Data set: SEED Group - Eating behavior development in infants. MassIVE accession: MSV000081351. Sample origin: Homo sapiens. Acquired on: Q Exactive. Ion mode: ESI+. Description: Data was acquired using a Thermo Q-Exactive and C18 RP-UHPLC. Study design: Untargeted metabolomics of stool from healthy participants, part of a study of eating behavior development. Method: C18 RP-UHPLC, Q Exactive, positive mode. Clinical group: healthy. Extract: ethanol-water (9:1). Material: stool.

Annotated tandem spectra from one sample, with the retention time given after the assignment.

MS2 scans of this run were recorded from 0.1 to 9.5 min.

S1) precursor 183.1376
HIGH: 71.0130 [C3H3O2+]; 183.1378 [precursor]
MID: 81.0699 [C6H9+]; 113.0595 [C6H9O2+ loss of C5H10]
LOW: 55.0546 [C4H7+]; 57.0339 [C3H5O+]; 57.0703 [C4H9+]; 67.0545 [C5H7+]; 68.9973 [C3HO2+]; 69.0701 [C5H9+]; 71.0493 [C4H7O+]; 71.0858 [C5H11+]; 79.0542 [C6H7+]; 81.0335 [C5H5O+]; 83.0492 [C5H7O+]; 93.0697 [C7H9+ loss of C4H10O2]; 95.0491 [C6H7O+ loss of C5H12O]; 95.0854 [C7H11+ loss of C4H8O2]; 97.0646 [C6H9O+ loss of C5H10O]; 97.1011 [C7H13+ loss of C4H6O2]; 99.0439 [C5H7O2+ loss of C6H12]; 113.9635; 127.0752 [C7H11O2+ loss of C4H8]; 131.9738
S2) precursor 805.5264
HIGH: 805.5278 [precursor]
MID: 89.0597 [C4H9O2+]; 495.2412
LOW: 57.0703 [C4H9+]; 67.0543 [C5H7+]; 71.0857 [C5H11+]; 73.0647 [C4H9O+]; 81.0699 [C6H9+]; 87.0442 [C4H7O2+]; 91.0543 [C7H7+]; 93.0696 [C7H9+]; 95.0856 [C7H11+]; 105.0697 [C8H9+]; 117.0910 [C6H13O2+]; 121.1006 [C9H13+]; 133.0858; 145.1011 [C11H13+]; 149.1333 [C11H17+]; 231.0842 [C8H16NaO6+]; 261.1314 [C10H22NaO6+]; 275.1100 [C10H20NaO7+]; 305.1579; 311.2933 [C20H39O2+]; 312.2962; 313.2997; 319.1354 [C12H24NaO8+]; 331.1722 [C14H28NaO7+]; 349.1829 [C14H30NaO8+]; 363.1620 [C14H28NaO9+]; 367.3393; 375.1979 [C16H32NaO8+]; 393.2097; 407.1905; 437.2353; 521.2603; 747.5236
S3) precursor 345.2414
HIGH: 67.0546 [C5H7+]; 79.0544 [C6H7+]; 81.0700 [C6H9+]; 91.0542 [C7H7+]; 93.0698 [C7H9+]; 97.0648 [C6H9O+]; 107.0855 [C8H11+]; 109.1012 [C8H13+]; 117.0699 [C9H9+]; 131.0855 [C10H11+]
MID: 55.0183 [C3H3O+]; 69.0702 [C5H9+]; 89.0597; 95.0855 [C7H11+]; 105.0701 [C8H9+]; 119.0855 [C9H11+]; 121.1010 [C9H13+]; 129.0699 [C10H9+]; 133.0862; 133.1009; 141.0698 [C11H9+]; 143.0856 [C11H11+]; 145.1012 [C11H13+]; 147.1168 [C11H15+]; 149.0960 [C10H13O+]; 155.0858 [C12H11+]; 157.1014 [C12H13+]; 159.1167 [C12H15+]; 161.0961 [C11H13O+]; 169.1012 [C13H13+]; 171.1168 [C13H15+]; 183.1170 [C14H15+]; 189.1274; 281.1894; 299.2000; 345.2443 [precursor]
S4) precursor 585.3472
HIGH: 89.0597 [C4H9O2+]; 215.1279 [C11H19O4+]
MID: 133.0859
LOW: 87.0441 [C4H7O2+]; 97.1011 [C7H13+]; 125.0960 [C8H13O+]; 144.0768; 166.0901; 177.1120 [C8H17O4+]; 188.1030; 216.1313; 259.1537 [C13H23O5+]; 303.1791 [C15H27O6+]
S5) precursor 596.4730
HIGH: 297.2779 [C19H37O2+]
LOW: 89.0596; 133.0858; 298.2813
S6) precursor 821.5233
HIGH: 89.0597 [C4H9O2+]; 821.5239 [precursor]
MID: 67.0545 [C5H7+]; 71.0859 [C5H11+]; 81.0700 [C6H9+]; 87.0442 [C4H7O2+]; 93.0700 [C7H9+]; 95.0856 [C7H11+]; 133.0858; 177.1121 [C8H17O4+]; 283.2620 [C18H35O2+]
LOW: 55.0546 [C4H7+]; 57.0704 [C4H9+]; 73.0651 [C4H9O+]; 79.0544 [C6H7+]; 82.0917; 91.0544 [C7H7+]; 105.0700 [C8H9+]; 107.0859 [C8H11+]; 119.0857 [C9H11+]; 121.1014 [C9H13+]; 133.1013; 145.1007 [C11H13+]; 159.1157; 275.1095 [C10H20NaO7+]; 302.2992; 341.9212; 363.1630; 363.8023; 419.9782; 441.4351; 612.7178; 732.7673
S7) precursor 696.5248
HIGH: 339.3256 [C22H43O2+]
MID: 59.0495 [C3H7O+]; 87.0440 [C4H7O2+]; 103.0390 [C4H7O3+]; 227.2005 [C14H27O2+]; 311.2933 [C20H39O2+]
LOW: 57.0704 [C4H9+]; 89.0597 [C4H9O2+]; 131.0702 [C6H11O3+]; 133.0856; 171.1379 [C10H19O2+]; 199.1692 [C12H23O2+]; 255.2314 [C16H31O2+]; 340.3284
S8) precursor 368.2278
HIGH: 201.1120 [C10H17O4+]
MID: 245.1380; 333.1904 [C16H29O7+ loss of H2O + NH3]
LOW: 59.0496 [C3H7O+]; 81.0701 [C6H9+]; 83.0855 [C6H11+]; 87.0441 [C4H7O2+]; 89.0597 [C4H9O2+]; 93.0698 [C7H9+]; 95.0854 [C7H11+]; 107.0854 [C8H11+]; 109.1012 [C8H13+]; 111.0805 [C7H11O+]; 123.0803 [C8H11O+]; 131.0702 [C6H11O3+]; 133.0858; 147.1167 [C11H15+]; 149.1324 [C11H17+]; 169.1221 [C10H17O2+]; 202.1156; 309.1296
S9) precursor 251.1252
HIGH: 193.0833 [C9H14NaO3+ loss of C3H6O]; 251.1256 [precursor]
MID: 84.9597; 87.0440 [C4H7O2+]; 232.9278
LOW: 55.0547 [C4H7+]; 56.9651; 59.0495 [C3H7O+]; 67.0545 [C5H7+]; 77.0059; 81.0698 [C6H9+]; 89.0597 [C4H9O2+]; 95.0856 [C7H11+]; 102.9704; 107.0854 [C8H11+]; 109.1008 [C8H13+]; 115.0755 [C6H11O2+]; 131.0852 [C10H11+]; 158.1540; 176.9383; 182.9969; 200.1452; 201.0068; 202.1807; 204.9340; 209.1651
S10) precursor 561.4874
HIGH: 81.0699 [C6H9+]; 95.0854 [C7H11+]; 561.4872 [precursor]
MID: 55.0547 [C4H7+]; 57.0703 [C4H9+]; 67.0545 [C5H7+]; 69.0701 [C5H9+]; 71.0857 [C5H11+]; 83.0856 [C6H11+]; 89.0596; 93.0698 [C7H9+]; 97.1011 [C7H13+]; 107.0854 [C8H11+]; 109.1011 [C8H13+]; 119.0854 [C9H11+]; 121.1011 [C9H13+]; 123.1166 [C9H15+]; 133.0858; 135.1167 [C10H15+]
LOW: 79.0543 [C6H7+]; 85.1012 [C6H13+]; 87.0440 [C4H7O2+]; 105.0698 [C8H9+]; 121.0646 [C8H9O+]; 131.0853 [C10H11+]; 133.1011; 137.1323 [C10H17+]; 145.1010 [C11H13+]; 147.1168 [C11H15+]; 149.1323 [C11H17+]; 159.1168 [C12H15+]; 173.1323 [C13H17+]; 307.2624 [C20H35O2+]; 321.2781 [C21H37O2+]; 419.3879 [C28H51O2+]; 543.4773 [C36H63O3+ loss of H2O]
S11) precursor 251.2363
HIGH: 81.0700 [C6H9+]; 95.0854 [C7H11+]; 169.1586 [C11H21O+ loss of C6H10]; 251.2366 [precursor]
MID: 57.0339 [C3H5O+]; 57.0703 [C4H9+]; 67.0545 [C5H7+]; 69.0701 [C5H9+]; 71.0858 [C5H11+]; 83.0856 [C6H11+]; 109.1011 [C8H13+]; 121.1011 [C9H13+]
LOW: 55.0182 [C3H3O+]; 55.0547 [C4H7+]; 71.0494 [C4H7O+]; 79.0542 [C6H7+]; 85.0648 [C5H9O+]; 93.0698 [C7H9+]; 97.1011 [C7H13+]; 107.0854 [C8H11+]; 123.1167 [C9H15+]; 135.1167 [C10H15+]; 137.0539; 141.1272 [C9H17O+]; 151.1481 [C11H19+]; 153.1273 [C10H17O+ loss of C7H14]; 170.1618; 177.1032; 186.1087; 195.1138; 229.0745; 233.2262 [C17H29+ loss of H2O]
S12) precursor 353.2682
HIGH: 95.0854 [C7H11+]; 183.1378 [C11H19O2+]
MID: 57.0339 [C3H5O+]; 57.0703 [C4H9+]; 67.0545 [C5H7+]; 69.0701 [C5H9+]; 71.0857 [C5H11+]; 81.0699 [C6H9+]; 109.1011 [C8H13+]; 121.1011 [C9H13+]; 141.1272 [C9H17O+]; 169.1586 [C11H21O+]; 251.2364 [C17H31O+]; 353.2691 [precursor]
LOW: 55.0546 [C4H7+]; 79.0543 [C6H7+]; 83.0856 [C6H11+]; 89.0597; 93.0698 [C7H9+]; 97.1010 [C7H13+]; 107.0853 [C8H11+]; 119.0855 [C9H11+]; 123.1167 [C9H15+]; 131.0853 [C10H11+]; 135.1167 [C10H15+]; 139.1117 [C9H15O+]; 145.1013 [C11H13+]; 149.1321 [C11H17+]; 151.1479 [C11H19+]; 153.1273 [C10H17O+]; 184.1413; 195.1224; 233.2260 [C17H29+]; 261.2209 [C18H29O+ loss of C3H8O3]; 279.2316 [C18H31O2+ loss of C3H6O2]; 293.1714
S13) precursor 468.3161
HIGH: 171.1378 [C10H19O2+]
MID: 87.0440 [C4H7O2+]; 89.0597 [C4H9O2+]
LOW: 57.0703 [C4H9+]; 71.0857 [C5H11+]; 133.0858; 172.1413; 397.3097
S14) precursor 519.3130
HIGH: 89.0596 [C4H9O2+]; 519.3145 [precursor]
MID: 87.0440 [C4H7O2+]; 133.0859; 447.2929
LOW: 67.0546 [C5H7+]; 73.0287 [C3H5O2+]; 79.0544 [C6H7+]; 81.0700 [C6H9+]; 93.0700 [C7H9+]; 95.0855 [C7H11+]; 102.0676; 105.0698 [C8H9+]; 107.0854 [C8H11+]; 109.1013 [C8H13+]; 177.1118 [C8H17O4+]; 185.1325 [C14H17+]; 339.1300; 357.1425; 429.2832; 447.3478; 448.2972
S15) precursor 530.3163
HIGH: 89.0596 [C4H9O2+]; 187.0963 [C9H15O4+]
MID: 133.0858; 169.0859 [C9H13O3+]; 231.1227 [C11H19O5+]; 275.1482 [C13H23O6+]
LOW: 69.0701 [C5H9+]; 87.0440 [C4H7O2+]; 125.0597 [C7H9O2+]; 143.0702 [C7H11O3+]; 177.1120 [C8H17O4+]; 188.1009; 319.1740; 495.2759
S16) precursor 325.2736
HIGH: 62.0604; 67.0545 [C5H7+]; 81.0700 [C6H9+]; 95.0855 [C7H11+]; 307.2623 [C20H35O2+ loss of H2O]
MID: 69.0702 [C5H9+]; 83.0856 [C6H11+]; 93.0698 [C7H9+]; 97.1012 [C7H13+]; 107.0855 [C8H11+]; 109.1012 [C8H13+]; 121.1011 [C9H13+]; 123.1168 [C9H15+]; 135.1167 [C10H15+]; 153.1273 [C10H17O+]
LOW: 55.0183 [C3H3O+]; 55.0547 [C4H7+]; 57.0703 [C4H9+]; 71.0858 [C5H11+]; 79.0544 [C6H7+]; 83.0492 [C5H7O+]; 85.0648 [C5H9O+]; 97.0647 [C6H9O+]; 133.1011; 137.1323 [C10H17+]; 145.1011 [C11H13+]; 147.1168 [C11H15+]; 149.1326 [C11H17+]; 159.1166 [C12H15+]; 163.1118 [C11H15O+]; 163.1480 [C12H19+]; 165.1639 [C12H21+]; 173.1329 [C13H17+]; 271.2423 [C20H31+ loss of 3 H2O]; 279.2673 [C19H35O+ loss of CH2O2]; 289.2520 [C20H33O+ loss of 2 H2O]
S17) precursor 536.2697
HIGH: 89.0597 [C4H9O2+]; 159.1169 [C12H15+]; 219.1381 [C14H19O2+]
MID: 81.0700 [C6H9+]; 87.0441 [C4H7O2+]; 93.0698 [C7H9+]; 105.0698 [C8H9+]; 119.0855 [C9H11+]; 133.0859; 157.1010 [C12H13+]; 173.1323 [C13H17+]; 183.1166 [C14H15+]; 201.1273 [C14H17O+]
LOW: 67.0546 [C5H7+]; 71.0492 [C4H7O+]; 73.0286 [C3H5O2+]; 79.0544 [C6H7+]; 85.0283 [C4H5O2+]; 91.0541 [C7H7+]; 95.0854 [C7H11+]; 107.0855 [C8H11+]; 115.0755 [C6H11O2+]; 117.0698 [C9H9+]; 121.0646 [C8H9O+]; 121.1012 [C9H13+]; 131.0855 [C10H11+]; 133.1007; 145.1010 [C11H13+]; 155.0854 [C12H11+]; 177.1124 [C8H17O4+]; 220.1413; 237.1480 [C14H21O3+]; 253.1428 [C14H21O4+]; 279.1585 [C16H23O4+]; 339.1809 [C18H27O6+]; 399.2002 [C20H31O8+]
S18) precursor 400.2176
HIGH: 87.0440 [C4H7O2+]
LOW: 89.0596 [C4H9O2+]; 103.0388 [C4H7O3+]; 133.0859
S19) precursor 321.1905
HIGH: 215.1278 [C11H19O4+]
MID: 299.0793; 303.1793 [C15H27O6+ loss of H2O]
LOW: 83.0856 [C6H11+]; 97.1011 [C7H13+]; 99.0439 [C5H7O2+]; 107.0854 [C8H11+]; 123.0802 [C8H11O+]; 125.0960 [C8H13O+]; 168.1018; 216.1311; 255.0901; 259.1535 [C13H23O5+ loss of C2H6O2]; 281.0689; 317.0901

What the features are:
S1 (183.1376): Likely formula C11H18O2 ([M+H]+, ion C11H19O2+). Retention 6.72 min.
Possible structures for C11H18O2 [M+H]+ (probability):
2-hexyl-2,3-dihydropyran-4-one, CCCCCCC1CC(=O)C=CO1, p=18%
4-hexyl-3-hydroxycyclopent-2-en-1-one, CCCCCCC1CC(=O)C=C1O, p=4%
3-methyl-2-pentyl-2,3-dihydropyran-4-one, CCCCCC1OC=CC(=O)C1C, p=4%
2-methyl-2-pentyl-3H-pyran-4-one, CCCCCC1(C)CC(=O)C=CO1, p=4%
not listed, p=70%
S2 (805.5264): Likely formula C40H78O14 ([M+Na]+, ion C40H78NaO14+). Retention 8.40 min.
Possible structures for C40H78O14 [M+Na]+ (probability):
CCCCCCCCCCCCCCCCCC(=O)OCCOCCOCCOCCOCCOCCOCCOCCOCCOCCOCC(=O)O, p=48%
not listed, p=52%
S3 (345.2414): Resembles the [M+H]+ spectrum of Canrenoic acid (CC12CCC(=O)C=C1C=CC1C2CCC2(C)C1CCC2(O)CCC(=O)O, m/z 359.2217); the precursor differs by +H2 -O. So [M+H]+ of C22H32O3. Likely change: a carbonyl reduced to CH2. Treat the relationship as a lead only. Retention 7.19 min.
S4 (585.3472): The ion is C27H53O13+. Retention 4.05 min.
S5 (596.4730): Likely formula C31H62O9 ([M+NH4]+, ion C31H66NO9+). Likely class: Fatty Acyls. Retention 8.19 min.
Possible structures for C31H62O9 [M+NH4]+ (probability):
CCCCCCCCCCCCCCCCC(=O)OCCOCCOCCOCCOCCOCCOCCO (in silico), p=20%
not listed, p=80%
S6 (821.5233): Likely formula C40H78O15 ([M+Na]+, ion C40H78NaO15+). Another ion of the same compound would help confirm this. Retention 7.84 min.
S7 (696.5248): Likely formula C36H70O11 ([M+NH4]+, ion C36H74NO11+). Retention 8.95 min.
Possible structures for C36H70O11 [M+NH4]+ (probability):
CCCCCCCCCCCCCCCCCC(=O)OCCOCCOCCOCCOCCOCCOCCOCCC(=O)OC, p=12%
CCCCCCCCCCCCCCCCCC(=O)OCCOCCOCCOCCOCCOCCOCCOCC(=O)OCC (in silico), p=3%
not listed, p=85%
S8 (368.2278): Likely formula C16H30O8 ([M+NH4]+, ion C16H34NO8+). Retention 3.40 min.
Possible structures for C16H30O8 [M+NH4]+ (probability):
O=C(O)CCCCCCC(=O)OCCOCCOCCOCCO, p=48%
O=C(CCCCCCC(=O)OCCOCCO)OCCOCCO (in silico), p=5%
not listed, p=47%
S9 (251.1252): Likely formula C12H20O4 ([M+Na]+, ion C12H20NaO4+). Retention 2.67 min.
S10 (561.4874): The ion is C36H65O4+. Retention 6.54 min.
S11 (251.2363): The ion is C17H31O+. Likely class: Organooxygen compounds. Retention 6.73 min.
S12 (353.2682): The ion is C21H37O4+. Retention 6.30 min.
S13 (468.3161): Likely formula C22H42O9 ([M+NH4]+, ion C22H46NO9+). Retention 5.77 min.
Possible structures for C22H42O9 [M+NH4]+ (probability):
CCCCC(CC)C(=O)OCCOCCOCCOCCOCCOCCOC(C)=O, p=5%
CCCCCCCC(=O)OCCOCCOCCOCCOCCOCCC(=O)OC, p=4%
CCCCCCCC(=O)OCCOCCOCCOCCOCCOCCOC(C)=O, p=4%
not listed, p=87%
S14 (519.3130): Likely formula C24H48O10 ([M+Na]+, ion C24H48NaO10+). Retention 4.55 min.
Possible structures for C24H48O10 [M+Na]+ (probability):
CCCCCCCOCCOCCOCCOCCOCCOCCOCCOCCC(=O)O, p=28%
CCCCCCCCCCCC(=O)OCC(O)COCC(O)COCC(O)COCC(O)CO, p=5%
CCCCCCC(OCC(O)CO)C(O)C(O)C(CCCCCCCC(=O)O)OCC(O)CO, p=4%
not listed, p=63%
S15 (530.3163): Likely formula C23H44O12 ([M+NH4]+, ion C23H48NO12+). Retention 3.47 min.
Possible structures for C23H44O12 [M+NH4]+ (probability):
O=C(O)CCCCCC(=O)OCCOCCOCCOCCOCCOCCOCCOCCO (in silico), p=16%
not listed, p=84%
S16 (325.2736): The ion is C20H37O3+. Retention 7.31 min.
S17 (536.2697): Likely formula C24H38O12 ([M+NH4]+, ion C24H42NO12+). Retention 4.77 min.
S18 (400.2176): Likely formula C16H30O10 ([M+NH4]+, ion C16H34NO10+). Likely class: Carboxylic acids and derivatives. Retention 2.82 min.
Possible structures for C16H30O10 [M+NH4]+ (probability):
CC(=O)OCCOCCOCCOCCOCCOCCOCC(=O)O, p=21%
not listed, p=79%
S19 (321.1905): Likely formula C15H28O7 ([M+H]+, ion C15H29O7+). Retention 3.64 min.
Possible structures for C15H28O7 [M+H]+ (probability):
O=C(O)CCCCCCCC(=O)OCCOCCOCCO (in silico), p=12%
O=C(CCCCCCCC(=O)OCCOCCO)OCCO (in silico), p=8%
not listed, p=80%
